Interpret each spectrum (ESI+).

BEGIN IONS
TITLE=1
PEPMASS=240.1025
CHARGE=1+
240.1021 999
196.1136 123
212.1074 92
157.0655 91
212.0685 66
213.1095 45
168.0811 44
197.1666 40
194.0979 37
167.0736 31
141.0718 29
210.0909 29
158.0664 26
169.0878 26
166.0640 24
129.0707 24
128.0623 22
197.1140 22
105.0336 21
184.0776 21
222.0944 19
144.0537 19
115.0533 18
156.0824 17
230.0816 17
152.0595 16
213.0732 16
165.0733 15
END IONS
C15H14NO2+; most likely C15H13NO2 as [M+H]+. No structure assigned. Confidence 0.77. Elutes at 0.5 min.
Annotated peaks: 105.0336 = C7H5O+; 115.0533 = C9H7+; 129.0707 = C10H9+; 141.0718 = C11H9+; 156.0824 = C11H10N+; 157.0655 = C11H9O+; 166.0640 = C12H8N+; 168.0811 = C12H10N+; 184.0776 = C12H10NO+; 194.0979 = C14H12N+; 196.1136 = C14H14N+; 210.0909 = C14H12NO+; 212.1074 = C14H14NO+; 240.1021 = C15H14NO2+ (precursor)

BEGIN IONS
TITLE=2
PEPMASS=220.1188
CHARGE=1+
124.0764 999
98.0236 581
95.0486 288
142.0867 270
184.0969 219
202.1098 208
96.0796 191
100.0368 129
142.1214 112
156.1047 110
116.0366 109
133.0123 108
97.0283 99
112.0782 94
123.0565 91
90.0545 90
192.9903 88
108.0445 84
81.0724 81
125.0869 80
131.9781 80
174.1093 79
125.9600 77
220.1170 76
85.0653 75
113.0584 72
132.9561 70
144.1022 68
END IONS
Composition C9H18NO5+; not identified further. Confidence 1.00. Elutes at 0.6 min.
Annotated peaks: 85.0653 = C5H9O+; 90.0545 = C3H8NO2+; 95.0486 = C6H7O+; 96.0796 = C6H10N+; 97.0283 = C5H5O2+; 98.0236 = C4H4NO2+; 108.0445 = C6H6NO+; 113.0584 = C6H9O2+; 124.0764 = C7H10NO+; 133.0123 = C4H5O5+; 142.0867 = C7H12NO2+; 142.1214 = C8H16NO+; 144.1022 = C7H14NO2+; 184.0969 = C9H14NO3+; 202.1098 = C9H16NO4+; 220.1170 = C9H18NO5+ (precursor)

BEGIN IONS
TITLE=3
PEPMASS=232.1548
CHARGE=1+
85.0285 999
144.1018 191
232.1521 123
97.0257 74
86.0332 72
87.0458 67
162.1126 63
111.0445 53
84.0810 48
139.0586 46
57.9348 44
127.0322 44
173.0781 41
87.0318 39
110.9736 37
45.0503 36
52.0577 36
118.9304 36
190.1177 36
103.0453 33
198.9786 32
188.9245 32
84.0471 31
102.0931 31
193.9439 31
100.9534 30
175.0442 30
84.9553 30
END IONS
Composition C11H22NO4+; not identified further. Confidence 0.99. Elutes at 0.6 min.
Annotated peaks: 84.0810 = C5H10N+; 85.0285 = C4H5O2+; 87.0458 = C4H7O2+; 111.0445 = C6H7O2+; 144.1018 = C7H14NO2+; 162.1126 = C7H16NO3+; 232.1521 = C11H22NO4+ (precursor)

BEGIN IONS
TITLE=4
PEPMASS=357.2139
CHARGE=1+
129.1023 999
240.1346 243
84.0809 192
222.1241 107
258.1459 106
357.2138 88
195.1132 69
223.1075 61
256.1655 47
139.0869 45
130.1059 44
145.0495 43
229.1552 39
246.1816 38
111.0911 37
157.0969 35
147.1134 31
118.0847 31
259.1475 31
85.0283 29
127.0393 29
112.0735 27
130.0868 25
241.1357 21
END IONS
Composition C16H29N4O5+; not identified further. Confidence 0.97. Elutes at 0.6 min.
Annotated peaks: 84.0809 = C5H10N+; 129.1023 = C6H13N2O+; 139.0869 = C7H11N2O+; 145.0495 = C6H9O4+; 195.1132 = C10H15N2O2+; 222.1241 = C11H16N3O2+; 223.1075 = C11H15N2O3+; 240.1346 = C11H18N3O3+; 256.1655 = C12H22N3O3+; 258.1459 = C11H20N3O4+; 357.2138 = C16H29N4O5+ (precursor)
Chance of each structure: Glu-Lys-Val, CC(C)C(NC(=O)C(CCCCN)NC(=O)C(N)CCC(=O)O)C(=O)O as [M+H-H2O]+ 17%; CC(C)C(NC(=O)C(CCCCN)NC(=O)C1CCC(=O)N1)C(=O)O as [M+H]+ (in silico) 11%; other 72%

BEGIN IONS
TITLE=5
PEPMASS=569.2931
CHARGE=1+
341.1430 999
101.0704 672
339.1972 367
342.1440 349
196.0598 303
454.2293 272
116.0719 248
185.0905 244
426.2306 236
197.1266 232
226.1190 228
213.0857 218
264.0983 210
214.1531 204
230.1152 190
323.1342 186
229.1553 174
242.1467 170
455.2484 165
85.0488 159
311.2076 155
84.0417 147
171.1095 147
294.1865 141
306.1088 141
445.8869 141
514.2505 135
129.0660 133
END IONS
C25H41N6O9+; most likely C25H40N6O9 as [M+H]+. No structure assigned. Confidence 0.93. Elutes at 2.9 min.
Annotated peaks: 101.0704 = C4H9N2O+; 116.0719 = C5H10NO2+; 129.0660 = C5H9N2O2+; 196.0598 = C9H10NO4+; 197.1266 = C5H17N4O4+; 226.1190 = C10H16N3O3+; 229.1553 = C11H21N2O3+; 230.1152 = C9H16N3O4+; 242.1467 = C6H20N5O5+; 264.0983 = C12H14N3O4+; 294.1865 = C20H24NO+; 306.1088 = C14H16N3O5+; 454.2293 = C20H32N5O7+; 514.2505 = C22H36N5O9+
Chance of each structure for C25H40N6O9 [M+H]+: CCC(C)C(NC(=O)C(CCC(N)=O)NC(=O)C1CCCN1C(=O)C(N)CC(=O)O)C(=O)N1CCCC1C(=O)O (in silico) 11%; CC(C)CC(NC(=O)C(CCC(N)=O)NC(=O)C1CCCN1C(=O)C(N)CC(=O)O)C(=O)N1CCCC1C(=O)O (in silico) 7%; other 82%

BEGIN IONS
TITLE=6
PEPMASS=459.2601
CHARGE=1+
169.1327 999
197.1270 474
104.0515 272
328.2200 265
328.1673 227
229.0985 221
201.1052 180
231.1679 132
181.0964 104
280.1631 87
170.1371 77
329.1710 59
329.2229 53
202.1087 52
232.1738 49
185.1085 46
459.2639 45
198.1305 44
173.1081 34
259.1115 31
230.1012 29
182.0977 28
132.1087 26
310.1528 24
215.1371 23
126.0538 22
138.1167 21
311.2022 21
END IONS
C21H39N4O5S+; most likely C21H38N4O5S as [M+H]+. No structure assigned. Confidence 0.98. Elutes at 3.4 min.
Annotated peaks: 104.0515 = C4H10NS+; 169.1327 = C9H17N2O+; 181.0964 = C9H13N2O2+; 185.1085 = C12H13N2+; 197.1270 = C10H17N2O2+; 201.1052 = C9H17N2OS+; 328.1673 = C15H26N3O3S+; 459.2639 = C21H39N4O5S+ (precursor)
Chance of each structure for C21H38N4O5S [M+H]+: CSCCC(N)C(=O)N1CCCC1C(=O)NC(C(=O)NC(CC(C)C)C(=O)O)C(C)C (in silico) 14%; CCC(C)C(NC(=O)C(NC(=O)C1CCCN1C(=O)C(N)CCSC)C(C)C)C(=O)O (in silico) 9%; other 77%

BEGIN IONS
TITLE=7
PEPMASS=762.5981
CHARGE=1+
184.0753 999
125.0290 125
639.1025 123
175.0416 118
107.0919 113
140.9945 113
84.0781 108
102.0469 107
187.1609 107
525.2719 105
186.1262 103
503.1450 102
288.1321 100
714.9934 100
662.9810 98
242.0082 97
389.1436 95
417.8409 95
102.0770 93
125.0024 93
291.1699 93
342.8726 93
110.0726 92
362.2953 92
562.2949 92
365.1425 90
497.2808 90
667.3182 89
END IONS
phosphatidylcholine; PC 34:0; C42H84NO8P; [M+H]+. Sum composition; the individual chains are not resolved. Elutes at 6.5 min.
Annotated peaks: 140.9945 = C2H6O5P+; 291.1699 = C14H28O4P+

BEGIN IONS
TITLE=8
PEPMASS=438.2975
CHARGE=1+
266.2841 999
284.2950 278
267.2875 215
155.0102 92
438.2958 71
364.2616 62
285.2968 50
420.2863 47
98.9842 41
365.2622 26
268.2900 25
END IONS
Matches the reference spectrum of LPE O-16:1: C21H44NO6P, ion [M+H]+. Elutes at 6.6 min.
Annotated peaks: 98.9842 = H4O4P+; 155.0102 = C3H8O5P+; 266.2841 = C18H36N+; 284.2950 = C18H38NO+; 364.2616 = C18H39NO4P+; 420.2863 = C21H43NO5P+; 438.2958 = C21H45NO6P+ (precursor)

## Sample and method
Source: Homo sapiens
Acquired on: maXis
Method: RPLC positive mode, maXis impact HD
Material: breast milk
Data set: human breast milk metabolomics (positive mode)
